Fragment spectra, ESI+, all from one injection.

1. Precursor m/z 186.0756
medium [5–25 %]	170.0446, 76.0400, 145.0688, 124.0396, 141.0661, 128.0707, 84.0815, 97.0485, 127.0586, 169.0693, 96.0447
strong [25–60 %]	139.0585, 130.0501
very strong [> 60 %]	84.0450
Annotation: Main product ions: 130.0501 C5H8NO3+, 84.0450 C4H6NO+. Ion formula C8H12NO4+; adduct and structure open. May be an in-source fragment. Estimated probability 0.94. RT 1.8 min.

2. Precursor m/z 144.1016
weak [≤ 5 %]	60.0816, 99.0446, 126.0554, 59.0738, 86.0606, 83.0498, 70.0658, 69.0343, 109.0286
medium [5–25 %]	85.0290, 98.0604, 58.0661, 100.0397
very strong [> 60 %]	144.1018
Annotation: Peaks explained: 100.0397 C4H6NO2+, 99.0446 C5H7O2+, 98.0604 C5H8NO+, 85.0290 C4H5O2+, 60.0816 C3H10N+, 58.0661 C3H8N+. Ion formula C7H14NO2+; adduct and structure open. Estimated probability 1.00. RT 1.9 min.
Structure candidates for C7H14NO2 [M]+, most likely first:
  4-(trimethylammonio)but-2-enoate, C[N+](C)(C)CC=CC(=O)O (0.46)
  not listed (0.54)

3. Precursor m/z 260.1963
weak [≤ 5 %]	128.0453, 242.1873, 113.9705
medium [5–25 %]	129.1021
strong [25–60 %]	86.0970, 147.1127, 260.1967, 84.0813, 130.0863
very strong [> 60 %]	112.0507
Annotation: Fragment formulas: 112.0507 C4H6N3O+, 86.0970 C5H12N+. Likely formula C12H25N3O3 ([M+H]+, ion C12H26N3O3+). Likely class: Carboxylic acids and derivatives. Estimated probability 0.94. RT 1.9 min.

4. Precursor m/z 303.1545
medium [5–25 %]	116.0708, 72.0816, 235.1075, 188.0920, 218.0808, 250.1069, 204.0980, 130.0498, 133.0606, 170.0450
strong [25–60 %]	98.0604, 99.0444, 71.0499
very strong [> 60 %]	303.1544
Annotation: Ion formula C13H23N2O6+; adduct and structure open. Estimated probability 0.96. RT 2.1 min.
Structure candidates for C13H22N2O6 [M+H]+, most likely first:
  Mycosporine glutaminol, COC1=C(NC(CO)CCC(N)=O)CC(O)(CO)CC1=O (0.18)
  not listed (0.82)

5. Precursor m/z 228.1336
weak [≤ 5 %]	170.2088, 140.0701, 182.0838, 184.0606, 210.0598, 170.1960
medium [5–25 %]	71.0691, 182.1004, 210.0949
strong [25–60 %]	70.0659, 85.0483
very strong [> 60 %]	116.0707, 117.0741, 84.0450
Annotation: Ion formula C10H18N3O3+; adduct and structure open. Another ion of the same compound would help confirm this. Estimated probability 0.91. RT 2.2 min.

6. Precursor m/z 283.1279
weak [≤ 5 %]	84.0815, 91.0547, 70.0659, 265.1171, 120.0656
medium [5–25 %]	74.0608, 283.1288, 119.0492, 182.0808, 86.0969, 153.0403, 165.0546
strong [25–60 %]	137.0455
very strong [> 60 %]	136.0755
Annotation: Likely formula C13H18N2O5 ([M+H]+, ion C13H19N2O5+). Likely class: Carboxylic acids and derivatives. Estimated probability 0.93. RT 2.3 min.
Structure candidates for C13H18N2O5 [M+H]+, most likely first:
  tyrosylthreonine, CC(O)C(NC(=O)C(N)Cc1ccc(O)cc1)C(=O)O (0.48)
  not listed (0.52)

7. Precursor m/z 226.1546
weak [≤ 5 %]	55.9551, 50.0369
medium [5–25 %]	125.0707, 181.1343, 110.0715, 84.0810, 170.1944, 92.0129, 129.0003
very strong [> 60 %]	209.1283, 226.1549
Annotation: Likely formula C11H19N3O2 ([M+H]+, ion C11H20N3O2+). Likely class: Carboxylic acids and derivatives. Estimated probability 0.95. RT 2.7 min.
Structure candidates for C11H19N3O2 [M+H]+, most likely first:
  NCCCCC1NC(=O)C2CCCN2C1=O (0.40)
  not listed (0.60)

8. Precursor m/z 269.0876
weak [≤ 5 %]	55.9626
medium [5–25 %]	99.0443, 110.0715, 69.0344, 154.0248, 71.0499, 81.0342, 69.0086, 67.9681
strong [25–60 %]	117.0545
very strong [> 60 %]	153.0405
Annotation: Likely formula C10H12N4O5 ([M+H]+, ion C10H13N4O5+). Likely class: Purine nucleosides. Estimated probability 0.96. RT 3.5 min.
Structure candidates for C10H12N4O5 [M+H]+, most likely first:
  O=c1[nH]c(=O)c2ncn(C3CC(O)C(CO)O3)c2[nH]1 (0.06)
  xanthosine, O=c1nc(O)c2c(ncn2C2CC(O)C(CO)O2)[nH]1 (0.04)
  not listed (0.90)

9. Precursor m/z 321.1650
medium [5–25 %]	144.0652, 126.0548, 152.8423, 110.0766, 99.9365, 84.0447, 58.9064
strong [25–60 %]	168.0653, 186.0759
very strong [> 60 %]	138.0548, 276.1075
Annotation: Main product ions: 276.1075 C11H18NO7+, 168.0653 C8H10NO3+, 138.0548 C7H8NO2+. Ion formula C13H25N2O7+; adduct and structure open. Likely class: Organooxygen compounds. Estimated probability 1.00. RT 4.0 min.

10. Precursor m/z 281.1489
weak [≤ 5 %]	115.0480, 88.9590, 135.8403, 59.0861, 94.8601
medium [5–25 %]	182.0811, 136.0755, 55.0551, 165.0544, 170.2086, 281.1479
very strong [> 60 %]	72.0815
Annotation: Putatively Val-Tyr (C14H20N2O4, [M+H]+): CC(C)C(N)C(=O)NC(Cc1ccc(O)cc1)C(=O)O. Class: Organic acids and derivatives > Carboxylic acids and derivatives. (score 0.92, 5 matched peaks). RT 4.3 min.

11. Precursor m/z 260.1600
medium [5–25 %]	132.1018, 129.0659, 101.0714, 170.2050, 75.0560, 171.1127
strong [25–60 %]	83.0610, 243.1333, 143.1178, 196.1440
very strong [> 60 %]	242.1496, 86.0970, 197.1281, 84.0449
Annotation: Likely formula C11H21N3O4 ([M+H]+, ion C11H22N3O4+). Likely class: Carboxylic acids and derivatives. Estimated probability 0.99. RT 4.3 min.
Structure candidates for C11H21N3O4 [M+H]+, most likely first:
  Gln-Ile, CCC(C)C(NC(=O)C(N)CCC(N)=O)C(=O)O (0.10)
  Gln-Leu, CC(C)CC(NC(=O)C(N)CCC(N)=O)C(=O)O (0.06)
  not listed (0.84)

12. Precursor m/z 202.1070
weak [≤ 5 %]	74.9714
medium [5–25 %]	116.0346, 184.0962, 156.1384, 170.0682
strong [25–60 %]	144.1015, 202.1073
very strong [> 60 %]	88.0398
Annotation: Ion formula C9H16NO4+; adduct and structure open. Estimated probability 0.99. RT 4.4 min.

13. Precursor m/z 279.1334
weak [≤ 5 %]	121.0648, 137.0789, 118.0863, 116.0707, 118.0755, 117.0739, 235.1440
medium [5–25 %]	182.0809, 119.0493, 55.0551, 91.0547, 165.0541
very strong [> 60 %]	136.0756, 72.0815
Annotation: Ion formula C14H19N2O4+; adduct and structure open. Likely class: Carboxylic acids and derivatives. Estimated probability 0.97. RT 4.5 min.
Structure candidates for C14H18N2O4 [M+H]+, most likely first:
  prolyltyrosine, O=C(O)C(Cc1ccc(O)cc1)NC(=O)C1CCCN1 (0.11)
  not listed (0.89)

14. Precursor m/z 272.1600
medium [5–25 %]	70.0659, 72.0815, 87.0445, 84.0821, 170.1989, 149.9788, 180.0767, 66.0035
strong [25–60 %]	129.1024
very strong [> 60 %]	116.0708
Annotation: Likely formula C12H21N3O4 ([M+H]+, ion C12H22N3O4+). Estimated probability 0.97. RT 4.8 min.
Structure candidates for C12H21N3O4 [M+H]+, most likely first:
  Val-Gly-Pro, CC(C)C(N)C(=O)NCC(=O)N1CCCC1C(=O)O (0.08)
  Gly-Val-Pro, CC(C)C(NC(=O)CN)C(=O)N1CCCC1C(=O)O (0.08)
  not listed (0.84)

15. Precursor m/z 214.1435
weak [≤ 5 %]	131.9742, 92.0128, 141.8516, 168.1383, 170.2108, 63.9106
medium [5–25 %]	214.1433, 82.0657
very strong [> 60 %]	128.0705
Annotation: Likely formula C11H19NO3 ([M+H]+, ion C11H20NO3+). Likely class: Carboxylic acids and derivatives. Estimated probability 0.90. RT 5.0 min.
Structure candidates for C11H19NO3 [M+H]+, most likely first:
  CCCC(=O)CC1CCCC(C(=O)O)N1 (in silico) (0.12)
  not listed (0.88)

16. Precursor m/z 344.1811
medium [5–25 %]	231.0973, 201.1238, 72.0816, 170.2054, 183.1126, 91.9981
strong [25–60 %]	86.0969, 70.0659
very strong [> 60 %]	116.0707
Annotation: Likely formula C15H25N3O6 ([M+H]+, ion C15H26N3O6+). Likely class: Polypeptides. Estimated probability 0.97. RT 5.0 min.
Structure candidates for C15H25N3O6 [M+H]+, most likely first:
  Ile-Asp-Pro, CCC(C)C(N)C(=O)NC(CC(=O)O)C(=O)N1CCCC1C(=O)O (0.49)
  Leu-Asp-Pro, CC(C)CC(N)C(=O)NC(CC(=O)O)C(=O)N1CCCC1C(=O)O (0.11)
  not listed (0.40)

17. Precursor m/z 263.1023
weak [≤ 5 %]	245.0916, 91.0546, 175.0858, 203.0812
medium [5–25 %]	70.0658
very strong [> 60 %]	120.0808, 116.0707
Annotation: Best ion formula, uncertain: C13H15N2O4+. Likely class: Carboxylic acids and derivatives. Estimated probability 0.68. RT 7.6 min.
Structure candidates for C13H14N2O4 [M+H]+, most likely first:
  O=C(O)CC1NC(=O)C(Cc2ccccc2)NC1=O (0.07)
  6-amino-3-benzyl-1,4-oxazocane-2,5,8-trione, NC1CC(=O)OC(=O)C(Cc2ccccc2)NC1=O (0.04)
  not listed (0.89)

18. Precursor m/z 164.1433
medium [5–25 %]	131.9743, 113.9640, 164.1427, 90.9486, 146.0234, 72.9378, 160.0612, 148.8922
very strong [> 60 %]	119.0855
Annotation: Ion formula C11H18N+; adduct and structure open. Likely class: Benzene and substituted derivatives. Estimated probability 1.00. RT 10.2 min.

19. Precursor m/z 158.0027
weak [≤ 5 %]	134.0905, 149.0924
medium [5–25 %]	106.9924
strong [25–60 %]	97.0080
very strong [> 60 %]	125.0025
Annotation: Not annotated. RT 11.5 min.

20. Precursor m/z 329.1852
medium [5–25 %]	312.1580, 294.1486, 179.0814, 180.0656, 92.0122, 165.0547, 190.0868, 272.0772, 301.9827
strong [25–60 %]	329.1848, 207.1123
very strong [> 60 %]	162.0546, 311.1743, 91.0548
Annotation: [M+H]+ of C19H24N2O3: labetalol, CC(CCc1ccccc1)NCC(O)c1ccc(O)c(C(N)=O)c1. Likely class: Benzene and substituted derivatives. Estimated probability 0.96. RT 13.7 min.
Structure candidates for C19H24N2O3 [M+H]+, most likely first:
  labetalol, CC(CCc1ccccc1)NCC(O)c1ccc(O)c(C(N)=O)c1 (0.96)
  not listed (0.04)

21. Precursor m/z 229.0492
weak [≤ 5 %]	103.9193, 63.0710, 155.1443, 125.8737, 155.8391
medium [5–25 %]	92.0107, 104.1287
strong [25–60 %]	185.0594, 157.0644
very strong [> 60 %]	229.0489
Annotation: Ion formula C13H9O4+; adduct and structure open. Estimated probability 1.00. RT 15.1 min.
Structure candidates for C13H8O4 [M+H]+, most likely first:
  Urolithin, O=c1oc2cc(O)ccc2c2ccc(O)cc12 (0.11)
  not listed (0.89)

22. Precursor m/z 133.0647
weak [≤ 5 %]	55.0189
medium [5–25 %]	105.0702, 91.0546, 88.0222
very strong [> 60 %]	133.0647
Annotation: Main product ions: 105.0702 C8H9+, 91.0546 C7H7+, 55.0189 C3H3O+. Ion formula C9H9O+; adduct and structure open. Estimated probability 1.00. RT 16.4 min.

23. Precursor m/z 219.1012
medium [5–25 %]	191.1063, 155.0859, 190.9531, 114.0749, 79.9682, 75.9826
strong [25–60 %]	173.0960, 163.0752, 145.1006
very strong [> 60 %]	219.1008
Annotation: Assigned ions: 173.0960 C12H13O+, 163.0752 C10H11O2+, 145.1006 C11H13+. Ion formula C13H15O3+; adduct and structure open. Likely class: Phenylpropanoic acids. Estimated probability 1.00. RT 16.4 min.
Structure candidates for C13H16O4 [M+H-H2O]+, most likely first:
  Ibuprofen carboxy acid, CC(Cc1ccc(C(C)C(=O)O)cc1)C(=O)O (0.30)
  not listed (0.70)

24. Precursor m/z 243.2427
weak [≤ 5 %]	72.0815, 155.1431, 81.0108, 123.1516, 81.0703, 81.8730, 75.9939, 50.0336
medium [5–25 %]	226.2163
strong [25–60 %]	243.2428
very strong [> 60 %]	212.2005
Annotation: Fragments: 226.2163 C14H28NO+, 212.2005 C13H26NO+, 155.1431 C10H19O+, 72.0815 C4H10N+. Likely formula C14H30N2O ([M+H]+, ion C14H31N2O+). Estimated probability 0.98. RT 18.8 min.
Structure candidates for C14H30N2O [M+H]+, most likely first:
  N-[3-(methylamino)propyl]decanamide, CCCCCCCCCC(=O)NCCCNC (in silico) (0.18)
  not listed (0.82)

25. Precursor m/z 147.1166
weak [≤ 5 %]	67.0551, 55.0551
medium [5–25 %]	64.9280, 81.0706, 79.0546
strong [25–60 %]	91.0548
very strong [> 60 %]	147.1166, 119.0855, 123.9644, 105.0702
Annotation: Ion formula C11H15+; adduct and structure open. May be an in-source fragment. Estimated probability 0.98. RT 19.9 min.

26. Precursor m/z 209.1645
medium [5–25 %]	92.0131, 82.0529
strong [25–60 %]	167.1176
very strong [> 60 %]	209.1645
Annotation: Likely formula C12H20N2O ([M+H]+, ion C12H21N2O+). Estimated probability 0.91. RT 20.0 min.

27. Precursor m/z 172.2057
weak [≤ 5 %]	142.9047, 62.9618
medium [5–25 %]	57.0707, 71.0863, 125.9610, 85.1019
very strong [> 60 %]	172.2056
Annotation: Fragment formulas: 85.1019 C6H13+, 71.0863 C5H11+, 57.0707 C4H9+. Ion formula C11H26N+; adduct and structure open. Likely class: Organonitrogen compounds. Estimated probability 1.00. RT 20.0 min.

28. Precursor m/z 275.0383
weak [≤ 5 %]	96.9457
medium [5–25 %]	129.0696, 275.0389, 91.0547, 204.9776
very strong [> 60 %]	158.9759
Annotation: Assigned ions: 158.9759 C7H5Cl2+, 129.0696 C10H9+, 91.0547 C7H7+. Ion formula C16H13Cl2+; adduct and structure open. Estimated probability 0.99. RT 20.3 min.
Structure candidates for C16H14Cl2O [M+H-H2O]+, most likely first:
  4-(3,4-dichlorophenyl)-1,2,3,4-tetrahydronaphthalen-1-ol, OC1CCC(c2ccc(Cl)c(Cl)c2)c2ccccc21 (0.16)
  not listed (0.84)

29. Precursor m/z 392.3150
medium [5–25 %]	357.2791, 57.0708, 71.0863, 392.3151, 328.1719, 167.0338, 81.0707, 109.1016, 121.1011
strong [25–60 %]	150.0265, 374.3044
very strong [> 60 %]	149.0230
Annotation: Assigned ions: 357.2791 C24H37O2+, 149.0230 C8H5O3+, 57.0708 C4H9+. Ion formula C24H42NO3+; adduct and structure open. Estimated probability 0.94. RT 20.9 min.

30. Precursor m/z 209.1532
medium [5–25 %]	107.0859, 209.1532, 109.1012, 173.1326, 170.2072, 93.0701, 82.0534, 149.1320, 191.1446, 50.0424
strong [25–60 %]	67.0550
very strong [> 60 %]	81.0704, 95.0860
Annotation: Ion formula C13H21O2+; adduct and structure open. Estimated probability 1.00. RT 21.6 min.

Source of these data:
MS platform: Q Exactive
Method: iterative inclusion list acquisition
Material: sewage sludge
Study: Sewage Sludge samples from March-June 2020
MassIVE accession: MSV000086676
